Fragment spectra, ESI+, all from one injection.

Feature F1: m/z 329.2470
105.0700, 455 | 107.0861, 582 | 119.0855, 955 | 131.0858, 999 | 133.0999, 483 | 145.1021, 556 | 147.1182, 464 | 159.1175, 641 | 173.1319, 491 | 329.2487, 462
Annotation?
Ion formula C22H33O2+; adduct and structure open. RT 7.8 min.
Fragment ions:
105.0700 C8H9+
107.0861 C8H11+
119.0855 C9H11+
131.0858 C10H11+ loss of C12H22O2
145.1021 C11H13+ loss of C11H20O2
159.1175 C12H15+ loss of C10H18O2
173.1319 C13H17+ loss of C9H16O2
329.2487 C22H33O2+ (precursor)

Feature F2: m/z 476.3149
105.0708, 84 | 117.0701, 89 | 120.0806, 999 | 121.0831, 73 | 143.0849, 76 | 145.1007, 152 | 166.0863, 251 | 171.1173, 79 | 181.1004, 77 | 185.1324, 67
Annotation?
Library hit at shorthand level: FA 22:6 amide of phenylalanine | C31H41NO3 | [M+H]+. RT 7.8 min.
Fragment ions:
105.0708 C8H9+
117.0701 C9H9+
120.0806 C8H10N+
143.0849 C11H11+
145.1007 C11H13+
166.0863 C9H12NO2+
171.1173 C13H15+
181.1004 C14H13+
185.1324 C14H17+

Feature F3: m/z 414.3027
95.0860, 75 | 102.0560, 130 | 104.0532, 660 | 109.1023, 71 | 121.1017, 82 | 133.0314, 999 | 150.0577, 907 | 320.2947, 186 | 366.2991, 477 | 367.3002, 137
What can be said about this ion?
FA 18:1 amide of methionine, C23H43NO3S, [M+H]+ (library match). RT 8.1 min.
Fragment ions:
95.0860 C7H11+
104.0532 C4H10NS+
121.1017 C9H13+
133.0314 C5H9O2S+
150.0577 C5H12NO2S+
320.2947 C21H38NO+ loss of C2H6O2S
366.2991 C22H40NO3+ loss of CH4S

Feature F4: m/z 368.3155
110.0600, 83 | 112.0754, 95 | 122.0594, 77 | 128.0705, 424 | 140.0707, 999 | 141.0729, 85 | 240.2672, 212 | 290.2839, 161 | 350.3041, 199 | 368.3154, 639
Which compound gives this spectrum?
Ion formula C22H42NO3+; adduct and structure open. RT 8.4 min.
Fragment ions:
110.0600 C6H8NO+
112.0754 C6H10NO+
122.0594 C7H8NO+
128.0705 C6H10NO2+
140.0707 C7H10NO2+
290.2839 C20H36N+ loss of C2H6O3
350.3041 C22H40NO2+ loss of H2O
368.3154 C22H42NO3+ (precursor)

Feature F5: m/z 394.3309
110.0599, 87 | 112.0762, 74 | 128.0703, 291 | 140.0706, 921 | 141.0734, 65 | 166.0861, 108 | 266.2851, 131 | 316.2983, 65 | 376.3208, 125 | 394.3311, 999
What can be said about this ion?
Ion formula C24H44NO3+; adduct and structure open. RT 8.5 min.
Fragment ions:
110.0599 C6H8NO+
112.0762 C6H10NO+
128.0703 C6H10NO2+
140.0706 C7H10NO2+
166.0861 C9H12NO2+
266.2851 C18H36N+ loss of C6H8O3
316.2983 C22H38N+ loss of C2H6O3
376.3208 C24H42NO2+ loss of H2O
394.3311 C24H44NO3+ (precursor)

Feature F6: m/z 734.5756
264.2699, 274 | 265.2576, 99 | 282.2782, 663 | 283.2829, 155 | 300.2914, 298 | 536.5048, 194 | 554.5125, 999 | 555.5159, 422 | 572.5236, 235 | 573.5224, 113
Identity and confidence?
Ion C40H80NO10+, likely [M+H]+ of C40H79NO10; structure open. RT 9.2 min.
Fragment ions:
264.2699 C18H34N+
282.2782 C18H36NO+
536.5048 C34H66NO3+ loss of C6H14O7
554.5125 C34H68NO4+ loss of C6H12O6
572.5236 C34H70NO5+ loss of C6H10O5
573.5224 C38H69O3+ loss of C2H11NO7

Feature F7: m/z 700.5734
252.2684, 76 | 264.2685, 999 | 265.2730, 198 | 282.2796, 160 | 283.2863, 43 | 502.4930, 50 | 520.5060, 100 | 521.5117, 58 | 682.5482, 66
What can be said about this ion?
Head-group and chain ions give hexosylceramide: HexCer 18:1;O2/16:0, C40H77NO8, [M+H]+. RT 9.7 min.
Fragment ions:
252.2684 C17H34N+
264.2685 C18H34N+
282.2796 C18H36NO+

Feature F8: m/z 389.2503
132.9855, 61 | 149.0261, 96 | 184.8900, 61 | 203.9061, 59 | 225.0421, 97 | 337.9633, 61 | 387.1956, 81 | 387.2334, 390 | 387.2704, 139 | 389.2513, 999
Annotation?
No confident match or formula. RT 9.9 min.

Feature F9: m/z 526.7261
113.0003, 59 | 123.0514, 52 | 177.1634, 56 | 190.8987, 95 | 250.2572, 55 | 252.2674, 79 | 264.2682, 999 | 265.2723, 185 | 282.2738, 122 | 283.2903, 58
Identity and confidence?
Unassigned. RT 10.1 min.

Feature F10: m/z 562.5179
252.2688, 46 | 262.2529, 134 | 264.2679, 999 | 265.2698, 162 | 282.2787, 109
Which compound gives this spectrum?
ceramide; Cer 18:1;O2/18:2; C36H67NO3; [M+H]+. RT 10.1 min.
Fragment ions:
252.2688 C17H34N+
262.2529 C18H32N+
264.2679 C18H34N+
282.2787 C18H36NO+

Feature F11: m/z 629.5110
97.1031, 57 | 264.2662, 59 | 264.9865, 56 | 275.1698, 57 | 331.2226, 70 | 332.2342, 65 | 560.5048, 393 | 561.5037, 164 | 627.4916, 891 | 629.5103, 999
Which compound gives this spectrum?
No annotation. RT 10.5 min.

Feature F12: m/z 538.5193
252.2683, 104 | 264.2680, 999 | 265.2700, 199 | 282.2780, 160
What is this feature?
[M+H]+ of Cer 18:1;O2/16:0, C34H67NO3 (rule-based lipid annotation). Double-bond positions are not determined. RT 10.5 min.
Fragment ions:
252.2683 C17H34N+
264.2680 C18H34N+
282.2780 C18H36NO+

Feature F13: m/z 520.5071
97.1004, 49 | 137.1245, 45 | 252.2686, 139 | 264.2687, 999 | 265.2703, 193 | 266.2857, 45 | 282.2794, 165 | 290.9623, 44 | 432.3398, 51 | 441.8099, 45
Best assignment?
Head-group and chain ions give ceramide: Cer 18:1;O2/16:0, C34H67NO3, [M+H-H2O]+. Double-bond positions are not determined. RT 10.5 min.
Fragment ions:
97.1004 C7H13+
252.2686 C17H34N+
264.2687 C18H34N+
282.2794 C18H36NO+

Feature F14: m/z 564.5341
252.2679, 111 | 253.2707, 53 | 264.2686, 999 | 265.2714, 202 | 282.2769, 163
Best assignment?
Lipid: Cer 18:1;O2/18:1 (C36H69NO3, [M+H]+). RT 10.5 min.
Fragment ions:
252.2679 C17H34N+
264.2686 C18H34N+

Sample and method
Organism or sample type: Mus musculus
Mass spectrometer: impact
Extract: methanol-water (1:1)
Material: caecum tissue
Health: healthy
Method: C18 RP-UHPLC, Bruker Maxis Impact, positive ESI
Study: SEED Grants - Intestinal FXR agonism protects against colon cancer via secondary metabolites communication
